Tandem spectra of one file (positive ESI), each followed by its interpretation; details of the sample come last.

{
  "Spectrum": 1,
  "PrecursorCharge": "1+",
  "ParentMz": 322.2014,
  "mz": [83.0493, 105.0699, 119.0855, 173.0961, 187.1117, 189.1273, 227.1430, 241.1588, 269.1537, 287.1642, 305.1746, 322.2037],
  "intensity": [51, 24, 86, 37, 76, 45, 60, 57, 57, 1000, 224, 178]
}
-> C18H28NO4+; most likely C18H24O4 as [M+NH4]+. No structure assigned. Confidence 0.99. RT = 8.5 min.
Fragment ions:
322.2037 = C18H28NO4+ precursor
305.1746 = C18H25O4+ loss of NH3
287.1642 = C18H23O3+ loss of H2O + NH3
269.1537 = C18H21O2+ loss of 2 H2O + NH3
241.1588 = C17H21O+ loss of CH7NO3
227.1430 = C16H19O+ loss of C2H9NO3
189.1273 = C13H17O+
187.1117 = C13H15O+
119.0855 = C9H11+
83.0493 = C5H7O+
Structure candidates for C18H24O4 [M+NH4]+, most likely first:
14% CC1=CC(=O)C(C)(CCC(=O)O)C2C3CC4CC12CC4(C)O3
13% CC(C=CC1(O)C(C)=C(C2CC2)C(=O)CC1(C)C)=CC(=O)O
6% C=CCC1=C(C)C(O)(C=CC(C)=CC(=O)O)C(C)(C)CC1=O
6% CC12CCC34CC3(CC(=O)O)C(=O)CCC4C1(C)CCC2=O
61% other

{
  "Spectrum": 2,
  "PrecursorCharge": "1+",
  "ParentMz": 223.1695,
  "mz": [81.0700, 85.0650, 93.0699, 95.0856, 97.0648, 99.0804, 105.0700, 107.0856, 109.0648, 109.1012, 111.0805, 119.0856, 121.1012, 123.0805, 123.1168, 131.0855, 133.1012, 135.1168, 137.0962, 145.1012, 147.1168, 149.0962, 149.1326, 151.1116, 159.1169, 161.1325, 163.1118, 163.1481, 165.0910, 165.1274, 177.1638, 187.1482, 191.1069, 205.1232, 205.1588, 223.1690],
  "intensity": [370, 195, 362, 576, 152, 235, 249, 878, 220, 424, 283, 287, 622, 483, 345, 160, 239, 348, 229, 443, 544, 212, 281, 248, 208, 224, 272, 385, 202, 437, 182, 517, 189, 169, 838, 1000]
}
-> The ion is C14H23O2+. Confidence 1.00. RT = 8.5 min.
Fragment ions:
223.1690 = C14H23O2+ precursor
205.1588 = C14H21O+ loss of H2O
187.1482 = C14H19+ loss of 2 H2O
177.1638 = C13H21+ loss of CH2O2
165.1274 = C11H17O+ loss of C3H6O
165.0910 = C10H13O2+ loss of C4H10
163.1481 = C12H19+ loss of C2H4O2
163.1118 = C11H15O+ loss of C3H8O
161.1325 = C12H17+ loss of C2H6O2
159.1169 = C12H15+ loss of C2H8O2
151.1116 = C10H15O+ loss of C4H8O
149.1326 = C11H17+ loss of C3H6O2
149.0962 = C10H13O+ loss of C4H10O
147.1168 = C11H15+ loss of C3H8O2
145.1012 = C11H13+ loss of C3H10O2
137.0962 = C9H13O+ loss of C5H10O
135.1168 = C10H15+ loss of C4H8O2
133.1012 = C10H13+ loss of C4H10O2
123.1168 = C9H15+
119.0856 = C9H11+
111.0805 = C7H11O+
109.1012 = C8H13+
109.0648 = C7H9O+
107.0856 = C8H11+
105.0700 = C8H9+
99.0804 = C6H11O+
97.0648 = C6H9O+
95.0856 = C7H11+
93.0699 = C7H9+
85.0650 = C5H9O+
81.0700 = C6H9+

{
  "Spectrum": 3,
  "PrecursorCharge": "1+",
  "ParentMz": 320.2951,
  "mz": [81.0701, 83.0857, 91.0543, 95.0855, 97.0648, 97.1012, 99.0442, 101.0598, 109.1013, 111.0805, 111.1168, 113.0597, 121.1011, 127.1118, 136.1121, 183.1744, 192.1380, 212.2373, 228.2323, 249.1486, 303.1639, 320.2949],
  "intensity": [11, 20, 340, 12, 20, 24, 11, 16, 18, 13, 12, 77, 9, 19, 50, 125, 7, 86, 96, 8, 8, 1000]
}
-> The ion is C21H38NO+. Class: Benzene and substituted derivatives. Confidence 1.00. RT = 8.5 min.
Fragment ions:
320.2949 = C21H38NO+ precursor
228.2323 = C14H30NO+ loss of C7H8
212.2373 = C14H30N+
183.1744 = C12H23O+
136.1121 = C9H14N+
127.1118 = C8H15O+
109.1013 = C8H13+
97.1012 = C7H13+
97.0648 = C6H9O+
91.0543 = C7H7+
83.0857 = C6H11+

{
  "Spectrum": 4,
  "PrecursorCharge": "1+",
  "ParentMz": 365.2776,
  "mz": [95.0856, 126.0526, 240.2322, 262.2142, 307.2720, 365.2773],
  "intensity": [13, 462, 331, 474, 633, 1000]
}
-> [M+Na]+ of C19H38N2O3: Lauramidopropyl betaine, CCCCCCCCCCCC(=O)NCCC[N+](C)(C)CC(=O)[O-], or an isomer much like it. Confidence 0.94. RT = 8.6 min.
Fragment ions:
365.2773 = C19H38N2NaO3+ precursor
307.2720 = C17H36N2NaO+ loss of C2H2O2
262.2142 = C15H29NNaO+
240.2322 = C15H30NO+
126.0526 = C4H9NNaO2+
Structure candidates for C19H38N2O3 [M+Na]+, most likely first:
94% Lauramidopropyl betaine, CCCCCCCCCCCC(=O)NCCC[N+](C)(C)CC(=O)[O-]
6% other

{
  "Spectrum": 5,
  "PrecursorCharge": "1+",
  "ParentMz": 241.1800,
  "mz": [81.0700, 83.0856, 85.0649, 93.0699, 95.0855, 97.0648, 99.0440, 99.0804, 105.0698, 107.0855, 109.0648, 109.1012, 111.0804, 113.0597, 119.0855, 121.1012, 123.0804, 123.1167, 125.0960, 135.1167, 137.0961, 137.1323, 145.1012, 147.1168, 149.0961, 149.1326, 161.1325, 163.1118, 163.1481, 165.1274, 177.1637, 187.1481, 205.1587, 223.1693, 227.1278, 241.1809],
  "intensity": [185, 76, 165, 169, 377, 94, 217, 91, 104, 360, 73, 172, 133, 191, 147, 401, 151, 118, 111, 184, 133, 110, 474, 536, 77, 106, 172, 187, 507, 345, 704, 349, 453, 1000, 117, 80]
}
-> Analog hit: FA 18:2;O | [M+H]+ | delta -56.0626 | -C4H8. So [M+H]+ of C14H24O3. Likely change: C4H8 fewer (shorter chain). Treat the relationship as a lead only. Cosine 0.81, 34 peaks. RT = 8.6 min.
Fragment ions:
241.1809 = C14H25O3+ precursor
223.1693 = C14H23O2+ loss of H2O
205.1587 = C14H21O+ loss of 2 H2O
187.1481 = C14H19+ loss of 3 H2O
177.1637 = C13H21+ loss of CH2O2 + H2O
165.1274 = C11H17O+ loss of C3H8O2
163.1481 = C12H19+ loss of C2H6O3
163.1118 = C11H15O+ loss of C3H10O2
161.1325 = C12H17+ loss of C2H8O3
149.1326 = C11H17+ loss of C3H8O3
147.1168 = C11H15+ loss of C3H10O3
145.1012 = C11H13+ loss of C3H12O3
137.1323 = C10H17+
135.1167 = C10H15+
125.0960 = C8H13O+
123.1167 = C9H15+
119.0855 = C9H11+
111.0804 = C7H11O+
109.1012 = C8H13+
109.0648 = C7H9O+
107.0855 = C8H11+
105.0698 = C8H9+
99.0804 = C6H11O+
97.0648 = C6H9O+
95.0855 = C7H11+
93.0699 = C7H9+
83.0856 = C6H11+
81.0700 = C6H9+

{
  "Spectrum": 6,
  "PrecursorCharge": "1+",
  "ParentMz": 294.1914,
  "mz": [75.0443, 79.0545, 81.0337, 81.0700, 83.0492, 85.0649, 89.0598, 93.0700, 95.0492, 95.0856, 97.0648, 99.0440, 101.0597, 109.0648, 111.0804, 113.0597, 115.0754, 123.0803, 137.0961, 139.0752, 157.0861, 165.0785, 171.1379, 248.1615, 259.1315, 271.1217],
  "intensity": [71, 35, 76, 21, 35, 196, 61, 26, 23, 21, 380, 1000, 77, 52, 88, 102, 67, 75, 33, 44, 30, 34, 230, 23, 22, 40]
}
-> C13H28NO6+; most likely C13H24O6 as [M+NH4]+. No structure assigned. Confidence 0.97. RT = 8.6 min.
Fragment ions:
171.1379 = C10H19O2+
139.0752 = C8H11O2+
115.0754 = C6H11O2+
113.0597 = C6H9O2+
111.0804 = C7H11O+
109.0648 = C7H9O+
101.0597 = C5H9O2+
99.0440 = C5H7O2+
97.0648 = C6H9O+
89.0598 = C4H9O2+
85.0649 = C5H9O+
81.0337 = C5H5O+
75.0443 = C3H7O2+

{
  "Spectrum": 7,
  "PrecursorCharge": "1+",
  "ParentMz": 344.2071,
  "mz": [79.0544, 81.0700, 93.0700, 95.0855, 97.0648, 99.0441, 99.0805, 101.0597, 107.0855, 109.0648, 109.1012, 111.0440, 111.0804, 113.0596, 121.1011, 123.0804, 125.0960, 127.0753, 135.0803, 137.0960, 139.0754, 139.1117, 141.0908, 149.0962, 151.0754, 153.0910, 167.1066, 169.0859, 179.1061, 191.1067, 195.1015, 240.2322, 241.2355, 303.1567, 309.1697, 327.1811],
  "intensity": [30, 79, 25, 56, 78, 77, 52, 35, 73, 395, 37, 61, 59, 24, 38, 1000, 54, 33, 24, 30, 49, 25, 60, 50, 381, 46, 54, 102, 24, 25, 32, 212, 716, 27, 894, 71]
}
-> The ion is C17H30NO6+. Confidence 0.93. RT = 8.6 min.
Fragment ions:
327.1811 = C17H27O6+ loss of NH3
309.1697 = C17H25O5+ loss of H2O + NH3
169.0859 = C9H13O3+
167.1066 = C10H15O2+
153.0910 = C9H13O2+
151.0754 = C9H11O2+
149.0962 = C10H13O+
141.0908 = C8H13O2+
139.0754 = C8H11O2+
125.0960 = C8H13O+
111.0804 = C7H11O+
111.0440 = C6H7O2+
109.0648 = C7H9O+
107.0855 = C8H11+
99.0805 = C6H11O+
99.0441 = C5H7O2+
97.0648 = C6H9O+
95.0855 = C7H11+
81.0700 = C6H9+

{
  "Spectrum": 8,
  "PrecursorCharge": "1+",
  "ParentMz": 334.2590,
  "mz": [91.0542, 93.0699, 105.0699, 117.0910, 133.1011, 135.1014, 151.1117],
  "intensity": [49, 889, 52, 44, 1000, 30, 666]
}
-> The ion is C17H36NO5+. Confidence 0.94. RT = 8.7 min.
Fragment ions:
151.1117 = C10H15O+
133.1011 = C10H13+
117.0910 = C6H13O2+
105.0699 = C8H9+
93.0699 = C7H9+
91.0542 = C7H7+

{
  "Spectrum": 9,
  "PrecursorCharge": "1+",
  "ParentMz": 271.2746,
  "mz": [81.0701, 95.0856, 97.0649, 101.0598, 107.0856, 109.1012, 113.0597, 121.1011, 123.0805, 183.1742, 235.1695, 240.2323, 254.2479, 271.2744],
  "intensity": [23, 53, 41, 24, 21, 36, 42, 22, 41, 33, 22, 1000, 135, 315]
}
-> C16H35N2O+; most likely C16H34N2O as [M+H]+. No structure assigned. Confidence 0.96. RT = 8.7 min.
Fragment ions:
271.2744 = C16H35N2O+ precursor
254.2479 = C16H32NO+ loss of NH3
240.2323 = C15H30NO+ loss of CH5N
97.0649 = C6H9O+
95.0856 = C7H11+
Structure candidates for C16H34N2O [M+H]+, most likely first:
49% N-[3-(methylamino)propyl]dodecanamide, CCCCCCCCCCCC(=O)NCCCNC
51% other

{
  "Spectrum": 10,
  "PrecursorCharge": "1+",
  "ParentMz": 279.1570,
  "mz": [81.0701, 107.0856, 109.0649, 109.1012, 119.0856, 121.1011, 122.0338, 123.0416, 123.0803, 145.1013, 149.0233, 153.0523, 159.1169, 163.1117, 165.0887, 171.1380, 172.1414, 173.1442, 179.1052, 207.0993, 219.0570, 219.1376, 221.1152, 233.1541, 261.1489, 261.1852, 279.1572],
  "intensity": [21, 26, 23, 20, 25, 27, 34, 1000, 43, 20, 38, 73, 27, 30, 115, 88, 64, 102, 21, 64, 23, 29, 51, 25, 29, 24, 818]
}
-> C14H24NaO4+; most likely C14H24O4 as [M+Na]+. No structure assigned. This ion alone may not settle the call. Confidence 0.90. RT = 8.7 min.
Fragment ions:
279.1572 = C14H24NaO4+ precursor
221.1152 = C11H18NaO3+ loss of C3H6O
207.0993 = C10H16NaO3+ loss of C4H8O
171.1380 = C10H19O2+
165.0887 = C8H14NaO2+
153.0523 = C6H10NaO3+
123.0416 = C5H8NaO2+

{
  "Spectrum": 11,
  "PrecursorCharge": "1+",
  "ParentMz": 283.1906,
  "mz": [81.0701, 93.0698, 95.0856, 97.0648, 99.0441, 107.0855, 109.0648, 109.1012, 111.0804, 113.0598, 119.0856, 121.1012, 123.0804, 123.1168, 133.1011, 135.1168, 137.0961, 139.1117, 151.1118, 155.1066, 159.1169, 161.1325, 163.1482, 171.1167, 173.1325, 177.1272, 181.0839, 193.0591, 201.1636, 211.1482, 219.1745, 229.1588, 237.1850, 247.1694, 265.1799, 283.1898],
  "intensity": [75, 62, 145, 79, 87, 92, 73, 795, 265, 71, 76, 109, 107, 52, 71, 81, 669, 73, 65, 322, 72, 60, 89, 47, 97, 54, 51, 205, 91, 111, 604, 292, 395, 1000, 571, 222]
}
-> The ion is C16H27O4+. Confidence 1.00. RT = 8.7 min.
Fragment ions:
283.1898 = C16H27O4+ precursor
265.1799 = C16H25O3+ loss of H2O
247.1694 = C16H23O2+ loss of 2 H2O
237.1850 = C15H25O2+ loss of CH2O2
229.1588 = C16H21O+ loss of 3 H2O
219.1745 = C15H23O+ loss of CH2O2 + H2O
211.1482 = C16H19+ loss of H8O4
201.1636 = C15H21+ loss of CH6O4
177.1272 = C12H17O+
173.1325 = C13H17+
171.1167 = C13H15+
163.1482 = C12H19+
161.1325 = C12H17+
155.1066 = C9H15O2+
151.1118 = C10H15O+
139.1117 = C9H15O+
137.0961 = C9H13O+
135.1168 = C10H15+
133.1011 = C10H13+
123.1168 = C9H15+
119.0856 = C9H11+
113.0598 = C6H9O2+
111.0804 = C7H11O+
109.1012 = C8H13+
109.0648 = C7H9O+
107.0855 = C8H11+
99.0441 = C5H7O2+
97.0648 = C6H9O+
95.0856 = C7H11+
93.0698 = C7H9+
81.0701 = C6H9+

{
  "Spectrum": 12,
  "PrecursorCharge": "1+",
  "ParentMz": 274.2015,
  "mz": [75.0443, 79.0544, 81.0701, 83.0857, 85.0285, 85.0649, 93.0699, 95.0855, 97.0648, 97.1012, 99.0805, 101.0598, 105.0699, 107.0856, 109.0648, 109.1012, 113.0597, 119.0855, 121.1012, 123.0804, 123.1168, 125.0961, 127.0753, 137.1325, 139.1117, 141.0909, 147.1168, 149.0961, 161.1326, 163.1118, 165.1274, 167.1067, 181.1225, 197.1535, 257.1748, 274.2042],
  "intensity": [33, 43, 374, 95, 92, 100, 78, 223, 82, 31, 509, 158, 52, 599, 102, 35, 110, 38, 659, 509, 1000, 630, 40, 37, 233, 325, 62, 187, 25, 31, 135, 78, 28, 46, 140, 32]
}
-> The ion is C14H28NO4+. Confidence 0.99. RT = 8.7 min.
Fragment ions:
274.2042 = C14H28NO4+ precursor
257.1748 = C14H25O4+ loss of NH3
197.1535 = C12H21O2+ loss of C2H7NO2
165.1274 = C11H17O+
149.0961 = C10H13O+
147.1168 = C11H15+
141.0909 = C8H13O2+
139.1117 = C9H15O+
127.0753 = C7H11O2+
125.0961 = C8H13O+
123.1168 = C9H15+
113.0597 = C6H9O2+
109.0648 = C7H9O+
107.0856 = C8H11+
105.0699 = C8H9+
101.0598 = C5H9O2+
99.0805 = C6H11O+
97.0648 = C6H9O+
95.0855 = C7H11+
93.0699 = C7H9+
85.0649 = C5H9O+
85.0285 = C4H5O2+
83.0857 = C6H11+
81.0701 = C6H9+
79.0544 = C6H7+

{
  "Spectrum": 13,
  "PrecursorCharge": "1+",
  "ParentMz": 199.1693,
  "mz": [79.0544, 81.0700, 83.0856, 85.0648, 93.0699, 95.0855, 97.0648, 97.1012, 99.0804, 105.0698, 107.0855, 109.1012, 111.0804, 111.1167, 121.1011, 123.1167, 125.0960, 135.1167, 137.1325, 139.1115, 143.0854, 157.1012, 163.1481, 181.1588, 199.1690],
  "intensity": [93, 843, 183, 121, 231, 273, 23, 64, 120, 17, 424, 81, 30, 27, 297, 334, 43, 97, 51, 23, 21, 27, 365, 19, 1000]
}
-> The ion is C12H23O2+. Confidence 1.00. RT = 8.7 min.
Fragment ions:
199.1690 = C12H23O2+ precursor
163.1481 = C12H19+ loss of 2 H2O
137.1325 = C10H17+ loss of C2H6O2
135.1167 = C10H15+ loss of C2H8O2
125.0960 = C8H13O+ loss of C4H10O
123.1167 = C9H15+ loss of C3H8O2
109.1012 = C8H13+ loss of C4H10O2
107.0855 = C8H11+ loss of C4H12O2
99.0804 = C6H11O+
97.1012 = C7H13+
95.0855 = C7H11+
93.0699 = C7H9+
85.0648 = C5H9O+
83.0856 = C6H11+
81.0700 = C6H9+
79.0544 = C6H7+

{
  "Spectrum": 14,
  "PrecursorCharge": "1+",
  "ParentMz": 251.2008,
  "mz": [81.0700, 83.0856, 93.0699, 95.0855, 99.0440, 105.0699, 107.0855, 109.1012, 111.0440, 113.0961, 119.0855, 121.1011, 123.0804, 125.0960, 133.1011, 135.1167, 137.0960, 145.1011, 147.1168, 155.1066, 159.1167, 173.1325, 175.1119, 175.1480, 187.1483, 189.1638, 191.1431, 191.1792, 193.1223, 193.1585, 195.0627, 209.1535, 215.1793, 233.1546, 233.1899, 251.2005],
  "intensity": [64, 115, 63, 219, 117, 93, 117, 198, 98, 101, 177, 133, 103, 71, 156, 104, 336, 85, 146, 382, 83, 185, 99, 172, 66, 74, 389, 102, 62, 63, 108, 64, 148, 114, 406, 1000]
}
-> The ion is C16H27O2+. Confidence 1.00. RT = 8.7 min.
Fragment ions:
251.2005 = C16H27O2+ precursor
233.1899 = C16H25O+ loss of H2O
215.1793 = C16H23+ loss of 2 H2O
209.1535 = C13H21O2+ loss of C3H6
193.1585 = C13H21O+ loss of C3H6O
193.1223 = C12H17O2+ loss of C4H10
191.1792 = C14H23+ loss of C2H4O2
191.1431 = C13H19O+ loss of C3H8O
189.1638 = C14H21+ loss of C2H6O2
187.1483 = C14H19+ loss of C2H8O2
175.1480 = C13H19+ loss of C3H8O2
173.1325 = C13H17+ loss of C3H10O2
155.1066 = C9H15O2+ loss of C7H12
147.1168 = C11H15+
137.0960 = C9H13O+
135.1167 = C10H15+
133.1011 = C10H13+
125.0960 = C8H13O+
119.0855 = C9H11+
113.0961 = C7H13O+
111.0440 = C6H7O2+
109.1012 = C8H13+
107.0855 = C8H11+
105.0699 = C8H9+
99.0440 = C5H7O2+
95.0855 = C7H11+
93.0699 = C7H9+
83.0856 = C6H11+
81.0700 = C6H9+

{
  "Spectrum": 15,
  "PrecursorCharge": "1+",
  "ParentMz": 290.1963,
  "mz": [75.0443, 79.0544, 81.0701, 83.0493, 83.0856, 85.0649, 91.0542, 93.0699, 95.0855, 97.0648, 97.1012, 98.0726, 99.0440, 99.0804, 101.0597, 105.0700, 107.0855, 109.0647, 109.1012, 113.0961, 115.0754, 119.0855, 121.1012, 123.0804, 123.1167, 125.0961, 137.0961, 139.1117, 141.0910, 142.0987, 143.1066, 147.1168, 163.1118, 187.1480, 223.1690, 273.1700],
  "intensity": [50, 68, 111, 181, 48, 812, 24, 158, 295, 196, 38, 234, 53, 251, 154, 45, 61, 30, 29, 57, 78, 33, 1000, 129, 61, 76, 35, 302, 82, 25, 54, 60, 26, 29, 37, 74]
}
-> The ion is C14H28NO5+. Confidence 0.99. RT = 8.8 min.
Fragment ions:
273.1700 = C14H25O5+ loss of NH3
147.1168 = C11H15+
143.1066 = C8H15O2+
141.0910 = C8H13O2+
139.1117 = C9H15O+
125.0961 = C8H13O+
123.1167 = C9H15+
115.0754 = C6H11O2+
113.0961 = C7H13O+
107.0855 = C8H11+
105.0700 = C8H9+
101.0597 = C5H9O2+
99.0804 = C6H11O+
99.0440 = C5H7O2+
97.0648 = C6H9O+
95.0855 = C7H11+
93.0699 = C7H9+
85.0649 = C5H9O+
83.0856 = C6H11+
83.0493 = C5H7O+
81.0701 = C6H9+
79.0544 = C6H7+
75.0443 = C3H7O2+

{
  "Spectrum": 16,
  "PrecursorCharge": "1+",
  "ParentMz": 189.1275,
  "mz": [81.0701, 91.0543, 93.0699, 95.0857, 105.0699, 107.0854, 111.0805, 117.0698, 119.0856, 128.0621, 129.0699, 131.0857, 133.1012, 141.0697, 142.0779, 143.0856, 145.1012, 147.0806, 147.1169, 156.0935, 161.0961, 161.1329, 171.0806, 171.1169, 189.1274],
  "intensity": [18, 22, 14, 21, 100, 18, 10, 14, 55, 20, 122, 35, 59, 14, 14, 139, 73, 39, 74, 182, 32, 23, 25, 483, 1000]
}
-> The ion is C13H17O+. Confidence 1.00. RT = 8.8 min.
Fragment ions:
189.1274 = C13H17O+ precursor
171.1169 = C13H15+ loss of H2O
161.1329 = C12H17+ loss of CO
161.0961 = C11H13O+ loss of C2H4
156.0935 = C12H12+•
147.1169 = C11H15+ loss of C2H2O
147.0806 = C10H11O+ loss of C3H6
145.1012 = C11H13+ loss of C2H4O
143.0856 = C11H11+ loss of C2H6O
133.1012 = C10H13+ loss of C3H4O
131.0857 = C10H11+ loss of C3H6O
129.0699 = C10H9+ loss of C3H8O
119.0856 = C9H11+ loss of C4H6O
105.0699 = C8H9+ loss of C5H8O
95.0857 = C7H11+ loss of C6H6O
91.0543 = C7H7+ loss of C6H10O

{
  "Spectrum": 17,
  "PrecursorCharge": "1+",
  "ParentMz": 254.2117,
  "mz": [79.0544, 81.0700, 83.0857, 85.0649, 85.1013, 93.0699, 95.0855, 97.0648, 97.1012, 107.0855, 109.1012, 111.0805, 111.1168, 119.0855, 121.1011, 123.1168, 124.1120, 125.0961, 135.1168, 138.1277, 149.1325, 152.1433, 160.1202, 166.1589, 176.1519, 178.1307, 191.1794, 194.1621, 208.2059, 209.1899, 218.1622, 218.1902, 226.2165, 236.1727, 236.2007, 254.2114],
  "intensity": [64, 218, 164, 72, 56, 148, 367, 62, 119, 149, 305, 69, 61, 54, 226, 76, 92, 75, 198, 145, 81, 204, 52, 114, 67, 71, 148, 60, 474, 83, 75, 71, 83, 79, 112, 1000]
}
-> The ion is C15H28NO2+. Confidence 0.99. RT = 8.8 min.
Fragment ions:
254.2114 = C15H28NO2+ precursor
236.2007 = C15H26NO+ loss of H2O
226.2165 = C14H28NO+ loss of CO
218.1902 = C15H24N+ loss of 2 H2O
209.1899 = C14H25O+ loss of CH3NO
208.2059 = C14H26N+ loss of CH2O2
191.1794 = C14H23+ loss of CH5NO2
166.1589 = C11H20N+ loss of C4H8O2
152.1433 = C10H18N+
149.1325 = C11H17+
138.1277 = C9H16N+
135.1168 = C10H15+
125.0961 = C8H13O+
124.1120 = C8H14N+
123.1168 = C9H15+
119.0855 = C9H11+
111.1168 = C8H15+
111.0805 = C7H11O+
109.1012 = C8H13+
107.0855 = C8H11+
97.1012 = C7H13+
97.0648 = C6H9O+
95.0855 = C7H11+
93.0699 = C7H9+
85.1013 = C6H13+
85.0649 = C5H9O+
83.0857 = C6H11+
81.0700 = C6H9+
79.0544 = C6H7+

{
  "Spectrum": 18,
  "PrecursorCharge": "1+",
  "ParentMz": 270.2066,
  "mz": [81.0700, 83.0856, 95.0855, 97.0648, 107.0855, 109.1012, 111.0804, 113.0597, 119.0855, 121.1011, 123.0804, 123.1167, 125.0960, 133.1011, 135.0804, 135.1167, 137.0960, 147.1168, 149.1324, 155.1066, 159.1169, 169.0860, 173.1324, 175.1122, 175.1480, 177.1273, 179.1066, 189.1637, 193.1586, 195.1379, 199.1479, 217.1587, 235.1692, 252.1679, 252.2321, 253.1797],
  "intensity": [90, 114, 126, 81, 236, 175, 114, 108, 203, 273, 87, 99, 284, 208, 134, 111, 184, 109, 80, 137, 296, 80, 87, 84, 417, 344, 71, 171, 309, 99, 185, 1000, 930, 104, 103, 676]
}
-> C15H28NO3+; most likely C15H24O3 as [M+NH4]+. No structure assigned. Confidence 0.97. RT = 8.8 min.
Fragment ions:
253.1797 = C15H25O3+ loss of NH3
235.1692 = C15H23O2+ loss of H2O + NH3
217.1587 = C15H21O+ loss of 2 H2O + NH3
199.1479 = C15H19+ loss of H9NO3
195.1379 = C12H19O2+ loss of C3H9NO
193.1586 = C13H21O+ loss of C2H7NO2
189.1637 = C14H21+ loss of CH7NO3
177.1273 = C12H17O+ loss of C3H11NO2
175.1480 = C13H19+ loss of C2H9NO3
175.1122 = C12H15O+ loss of C3H13NO2
173.1324 = C13H17+ loss of C2H11NO3
169.0860 = C9H13O3+
159.1169 = C12H15+
155.1066 = C9H15O2+
149.1324 = C11H17+
147.1168 = C11H15+
137.0960 = C9H13O+
135.1167 = C10H15+
135.0804 = C9H11O+
133.1011 = C10H13+
125.0960 = C8H13O+
123.1167 = C9H15+
119.0855 = C9H11+
113.0597 = C6H9O2+
111.0804 = C7H11O+
109.1012 = C8H13+
107.0855 = C8H11+
97.0648 = C6H9O+
95.0855 = C7H11+
83.0856 = C6H11+
81.0700 = C6H9+

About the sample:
Source given for the study: environmental samples
Instrument: Q Exactive
Preparation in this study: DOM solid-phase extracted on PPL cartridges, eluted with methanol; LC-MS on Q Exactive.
Setting: water depth 900 m
Extract: PPL solid-phase extraction, methanol
Material: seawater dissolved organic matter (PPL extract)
Project: DOM - Patagonia Fjord
